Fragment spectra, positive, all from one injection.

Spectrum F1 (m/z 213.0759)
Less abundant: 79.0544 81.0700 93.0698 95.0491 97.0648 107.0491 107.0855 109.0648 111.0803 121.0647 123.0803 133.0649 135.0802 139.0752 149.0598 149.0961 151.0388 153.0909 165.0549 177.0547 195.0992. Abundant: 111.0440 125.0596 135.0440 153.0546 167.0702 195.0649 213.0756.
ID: Ion C10H13O5+, likely [M+H]+ of C10H12O5; structure open. (p = 0.84). Eluted at 55 s.
Peak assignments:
- 213.0756 = C10H13O5+ precursor
- 195.0649 = C10H11O4+ (H2O lost)
- 177.0547 = C10H9O3+ (2 H2O lost)
- 167.0702 = C9H11O3+ (CH2O2 lost)
- 165.0549 = C9H9O3+ (CH4O2 lost)
- 153.0546 = C8H9O3+ (C2H4O2 lost)
- 151.0388 = C8H7O3+ (C2H6O2 lost)
- 149.0598 = C9H9O2+ (CH2O2 + H2O lost)
- 139.0752 = C8H11O2+ (C2H2O3 lost)
- 135.0802 = C9H11O+ (CH2O4 lost)
- 135.0440 = C8H7O2+ (C2H6O3 lost)
- 133.0649 = C9H9O+ (CH4O4 lost)
- 125.0596 = C7H9O2+ (C3H4O3 lost)
- 121.0647 = C8H9O+ (C2H4O4 lost)
- 111.0803 = C7H11O+
- 111.0440 = C6H7O2+
- 109.0648 = C7H9O+
- 107.0855 = C8H11+
- 107.0491 = C7H7O+
- 97.0648 = C6H9O+
- 95.0491 = C6H7O+
- 93.0698 = C7H9+
- 81.0700 = C6H9+
- 79.0544 = C6H7+

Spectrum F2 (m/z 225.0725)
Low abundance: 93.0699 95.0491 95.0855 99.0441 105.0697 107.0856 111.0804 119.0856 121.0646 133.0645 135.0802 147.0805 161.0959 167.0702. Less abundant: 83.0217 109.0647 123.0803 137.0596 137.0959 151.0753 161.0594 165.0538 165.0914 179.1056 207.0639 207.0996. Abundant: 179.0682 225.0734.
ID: Ion formula C9H14NaO5+; adduct and structure open. Another ion of the same compound would help confirm this. (p = 0.90). Eluted at 62 s.
Peak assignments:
- 225.0734 = C9H14NaO5+ precursor
- 179.0682 = C8H12NaO3+ (CH2O2 lost)
- 167.0702 = C9H11O3+ (H3NaO2 lost)
- 165.0538 = C9H9O3+ (H5NaO2 lost)
- 151.0753 = C9H11O2+ (H3NaO3 lost)
- 137.0596 = C8H9O2+ (CH5NaO3 lost)
- 133.0645 = C9H9O+ (H5NaO4 lost)
- 121.0646 = C8H9O+
- 111.0804 = C7H11O+
- 109.0647 = C7H9O+
- 107.0856 = C8H11+
- 105.0697 = C8H9+
- 99.0441 = C5H7O2+
- 95.0855 = C7H11+
- 95.0491 = C6H7O+
- 93.0699 = C7H9+

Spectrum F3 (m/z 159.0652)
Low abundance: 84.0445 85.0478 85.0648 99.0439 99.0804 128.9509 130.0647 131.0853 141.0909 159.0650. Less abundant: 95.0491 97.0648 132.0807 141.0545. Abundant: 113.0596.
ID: Ion formula C7H11O4+; adduct and structure open. (p = 1.00). Eluted at 62 s.
Peak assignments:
- 159.0650 = C7H11O4+ precursor
- 141.0545 = C7H9O3+ (H2O lost)
- 113.0596 = C6H9O2+ (CH2O2 lost)
- 97.0648 = C6H9O+ (CH2O3 lost)
- 95.0491 = C6H7O+ (CH2O2 + H2O lost)

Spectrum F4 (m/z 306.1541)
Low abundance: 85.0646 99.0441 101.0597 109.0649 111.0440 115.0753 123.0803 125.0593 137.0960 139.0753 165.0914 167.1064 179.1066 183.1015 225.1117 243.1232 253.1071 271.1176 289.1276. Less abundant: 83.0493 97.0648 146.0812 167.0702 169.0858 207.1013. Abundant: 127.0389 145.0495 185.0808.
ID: Ion C13H24NO7+, likely [M+NH4]+ of C13H20O7; structure open. (p = 0.93). Eluted at 63 s.
Peak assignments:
- 289.1276 = C13H21O7+ (NH3 lost)
- 253.1071 = C13H17O5+ (2 H2O + NH3 lost)
- 243.1232 = C12H19O5+ (CH5NO2 lost)
- 225.1117 = C12H17O4+ (CH7NO3 lost)
- 207.1013 = C12H15O3+ (CH9NO4 lost)
- 185.0808 = C9H13O4+
- 179.1066 = C11H15O2+
- 169.0858 = C9H13O3+
- 167.1064 = C10H15O2+
- 167.0702 = C9H11O3+
- 165.0914 = C10H13O2+
- 145.0495 = C6H9O4+
- 139.0753 = C8H11O2+
- 137.0960 = C9H13O+
- 127.0389 = C6H7O3+
- 115.0753 = C6H11O2+
- 111.0440 = C6H7O2+
- 109.0649 = C7H9O+
- 101.0597 = C5H9O2+
- 99.0441 = C5H7O2+
- 97.0648 = C6H9O+
- 83.0493 = C5H7O+

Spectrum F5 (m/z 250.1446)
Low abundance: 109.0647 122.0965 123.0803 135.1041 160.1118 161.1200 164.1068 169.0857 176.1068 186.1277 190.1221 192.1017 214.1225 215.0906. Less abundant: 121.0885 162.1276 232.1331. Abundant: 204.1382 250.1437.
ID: Ion formula C14H20NO3+; adduct and structure open. (p = 1.00). Eluted at 68 s.
Peak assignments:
- 250.1437 = C14H20NO3+ precursor
- 232.1331 = C14H18NO2+ (H2O lost)
- 214.1225 = C14H16NO+ (2 H2O lost)
- 204.1382 = C13H18NO+ (CH2O2 lost)
- 190.1221 = C12H16NO+ (C2H4O2 lost)
- 186.1277 = C13H16N+ (CH2O2 + H2O lost)
- 169.0857 = C9H13O3+ (C5H7N lost)
- 164.1068 = C10H14NO+ (C4H6O2 lost)
- 162.1276 = C11H16N+ (C3H4O3 lost)
- 160.1118 = C11H14N+ (C3H6O3 lost)
- 109.0647 = C7H9O+

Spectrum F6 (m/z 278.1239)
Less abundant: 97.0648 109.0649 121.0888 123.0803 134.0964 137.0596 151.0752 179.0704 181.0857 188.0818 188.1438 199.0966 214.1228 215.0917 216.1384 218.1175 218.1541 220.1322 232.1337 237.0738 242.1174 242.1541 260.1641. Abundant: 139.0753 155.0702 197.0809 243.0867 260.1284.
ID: Ion C11H20NO7+, likely [M+NH4]+ of C11H16O7; structure open. (p = 0.96). Eluted at 69 s.
Peak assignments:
- 243.0867 = C11H15O6+ (H2O + NH3 lost)
- 215.0917 = C10H15O5+ (CH5NO2 lost)
- 199.0966 = C10H15O4+ (CH5NO3 lost)
- 197.0809 = C10H13O4+ (CH7NO3 lost)
- 181.0857 = C10H13O3+ (CH7NO4 lost)
- 179.0704 = C10H11O3+ (CH9NO4 lost)
- 155.0702 = C8H11O3+
- 151.0752 = C9H11O2+
- 139.0753 = C8H11O2+
- 137.0596 = C8H9O2+
- 109.0649 = C7H9O+
- 97.0648 = C6H9O+

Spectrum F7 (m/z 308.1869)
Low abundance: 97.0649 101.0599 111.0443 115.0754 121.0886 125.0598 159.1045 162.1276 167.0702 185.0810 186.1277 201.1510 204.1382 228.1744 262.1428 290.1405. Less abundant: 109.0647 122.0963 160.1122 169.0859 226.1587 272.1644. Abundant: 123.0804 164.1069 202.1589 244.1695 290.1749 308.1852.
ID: Ion C17H26NO4+, likely [M+H]+ of C17H25NO4; structure open. (p = 0.97). Eluted at 79 s.
Peak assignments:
- 308.1852 = C17H26NO4+ precursor
- 290.1749 = C17H24NO3+ (H2O lost)
- 272.1644 = C17H22NO2+ (2 H2O lost)
- 244.1695 = C16H22NO+ (CH2O2 + H2O lost)
- 228.1744 = C16H22N+ (CH4O4 lost)
- 226.1587 = C16H20N+ (CH6O4 lost)
- 202.1589 = C14H20N+
- 186.1277 = C13H16N+
- 185.0810 = C9H13O4+
- 169.0859 = C9H13O3+
- 167.0702 = C9H11O3+
- 164.1069 = C10H14NO+
- 160.1122 = C11H14N+
- 122.0963 = C8H12N+
- 115.0754 = C6H11O2+
- 109.0647 = C7H9O+
- 97.0649 = C6H9O+

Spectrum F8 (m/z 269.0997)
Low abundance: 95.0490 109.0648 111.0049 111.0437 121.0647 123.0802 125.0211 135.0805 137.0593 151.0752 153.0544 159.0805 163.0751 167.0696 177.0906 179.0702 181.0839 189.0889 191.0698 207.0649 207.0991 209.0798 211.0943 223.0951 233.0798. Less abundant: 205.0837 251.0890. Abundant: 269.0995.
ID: Ion C11H18NaO6+, likely [M+Na]+ of C11H18O6; structure open. (p = 0.90). Eluted at 85 s.
Peak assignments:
- 269.0995 = C11H18NaO6+ precursor
- 251.0890 = C11H16NaO5+ (H2O lost)
- 211.0943 = C9H16NaO4+ (C2H2O2 lost)
- 209.0798 = C11H13O4+ (H5NaO2 lost)
- 207.0991 = C10H16NaO3+ (CH2O3 lost)
- 205.0837 = C10H14NaO3+ (CH2O2 + H2O lost)
- 189.0889 = C10H14NaO2+ (CH4O4 lost)
- 181.0839 = C8H14NaO3+ (C3H4O3 lost)
- 179.0702 = C10H11O3+ (CH7NaO3 lost)
- 167.0696 = C9H11O3+
- 163.0751 = C10H11O2+
- 137.0593 = C8H9O2+
- 135.0805 = C9H11O+
- 125.0211 = C4H6NaO3+
- 111.0049 = C3H4NaO3+
- 109.0648 = C7H9O+

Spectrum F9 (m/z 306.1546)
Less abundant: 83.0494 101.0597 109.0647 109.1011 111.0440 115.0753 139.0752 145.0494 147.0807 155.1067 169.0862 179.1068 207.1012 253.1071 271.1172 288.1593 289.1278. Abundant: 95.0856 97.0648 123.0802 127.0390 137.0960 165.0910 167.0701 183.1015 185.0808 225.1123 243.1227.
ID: Ion C13H24NO7+, likely [M+NH4]+ of C13H20O7; structure open. (p = 0.93). Eluted at 86 s.
Peak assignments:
- 289.1278 = C13H21O7+ (NH3 lost)
- 271.1172 = C13H19O6+ (H2O + NH3 lost)
- 253.1071 = C13H17O5+ (2 H2O + NH3 lost)
- 243.1227 = C12H19O5+ (CH5NO2 lost)
- 225.1123 = C12H17O4+ (CH7NO3 lost)
- 207.1012 = C12H15O3+ (CH9NO4 lost)
- 185.0808 = C9H13O4+
- 183.1015 = C10H15O3+
- 179.1068 = C11H15O2+
- 169.0862 = C9H13O3+
- 167.0701 = C9H11O3+
- 165.0910 = C10H13O2+
- 155.1067 = C9H15O2+
- 147.0807 = C10H11O+
- 145.0494 = C6H9O4+
- 139.0752 = C8H11O2+
- 137.0960 = C9H13O+
- 127.0390 = C6H7O3+
- 115.0753 = C6H11O2+
- 111.0440 = C6H7O2+
- 109.1011 = C8H13+
- 109.0647 = C7H9O+
- 101.0597 = C5H9O2+
- 97.0648 = C6H9O+
- 95.0856 = C7H11+
- 83.0494 = C5H7O+

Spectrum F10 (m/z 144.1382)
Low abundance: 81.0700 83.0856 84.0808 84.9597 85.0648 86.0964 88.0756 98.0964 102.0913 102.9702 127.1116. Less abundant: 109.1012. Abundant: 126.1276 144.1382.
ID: Ion C8H18NO+, likely [M+H]+ of C8H17NO; structure open. (p = 0.75). Eluted at 86 s.
Peak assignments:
- 144.1382 = C8H18NO+ precursor
- 127.1116 = C8H15O+ (NH3 lost)
- 126.1276 = C8H16N+ (H2O lost)
- 109.1012 = C8H13+ (H2O + NH3 lost)
- 102.0913 = C5H12NO+ (C3H6 lost)
- 88.0756 = C4H10NO+ (C4H8 lost)
- 86.0964 = C5H12N+ (C3H6O lost)
- 84.0808 = C5H10N+ (C3H8O lost)
- 83.0856 = C6H11+ (C2H7NO lost)
- 81.0700 = C6H9+ (C2H9NO lost)

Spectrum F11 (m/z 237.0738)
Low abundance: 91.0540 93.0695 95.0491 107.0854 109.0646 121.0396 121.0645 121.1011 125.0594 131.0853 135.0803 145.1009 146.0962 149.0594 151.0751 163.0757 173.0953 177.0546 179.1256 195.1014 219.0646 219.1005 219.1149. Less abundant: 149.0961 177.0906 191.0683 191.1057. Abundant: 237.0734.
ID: Ion C10H14NaO5+, likely [M+Na]+ of C10H14O5; structure open. (p = 0.95). Eluted at 89 s.
Peak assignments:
- 237.0734 = C10H14NaO5+ precursor
- 191.0683 = C9H12NaO3+ (CH2O2 lost)
- 177.0546 = C10H9O3+ (H5NaO2 lost)
- 163.0757 = C10H11O2+ (H3NaO3 lost)
- 151.0751 = C9H11O2+ (CH3NaO3 lost)
- 149.0594 = C9H9O2+ (CH5NaO3 lost)
- 135.0803 = C9H11O+
- 125.0594 = C7H9O2+
- 121.0645 = C8H9O+
- 109.0646 = C7H9O+
- 107.0854 = C8H11+
- 95.0491 = C6H7O+
- 93.0695 = C7H9+
- 91.0540 = C7H7+

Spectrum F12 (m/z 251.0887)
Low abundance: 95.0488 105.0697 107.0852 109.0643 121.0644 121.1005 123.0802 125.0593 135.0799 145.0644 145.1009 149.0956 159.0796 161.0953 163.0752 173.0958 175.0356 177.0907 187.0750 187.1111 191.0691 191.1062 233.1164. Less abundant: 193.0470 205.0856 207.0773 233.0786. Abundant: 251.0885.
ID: Ion formula C11H16NaO5+; adduct and structure open. Another ion of the same compound would help confirm this. (p = 0.98). Eluted at 95 s.
Peak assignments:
- 251.0885 = C11H16NaO5+ precursor
- 233.0786 = C11H14NaO4+ (H2O lost)
- 193.0470 = C8H10NaO4+ (C3H6O lost)
- 177.0907 = C11H13O2+ (H3NaO3 lost)
- 175.0356 = C8H8NaO3+ (C3H8O2 lost)
- 163.0752 = C10H11O2+ (CH5NaO3 lost)
- 159.0796 = C11H11O+ (H5NaO4 lost)
- 149.0956 = C10H13O+
- 145.0644 = C10H9O+
- 135.0799 = C9H11O+
- 125.0593 = C7H9O2+
- 121.0644 = C8H9O+
- 109.0643 = C7H9O+
- 107.0852 = C8H11+
- 105.0697 = C8H9+
- 95.0488 = C6H7O+

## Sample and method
Organism listed for the study: Homo sapiens
MS platform: Q Exactive
Study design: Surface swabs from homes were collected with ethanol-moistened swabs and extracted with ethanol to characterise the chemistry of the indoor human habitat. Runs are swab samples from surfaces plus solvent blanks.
Material: surface swab
Extract: ethanol
Setting: house
Dataset: Homechem LCMS data
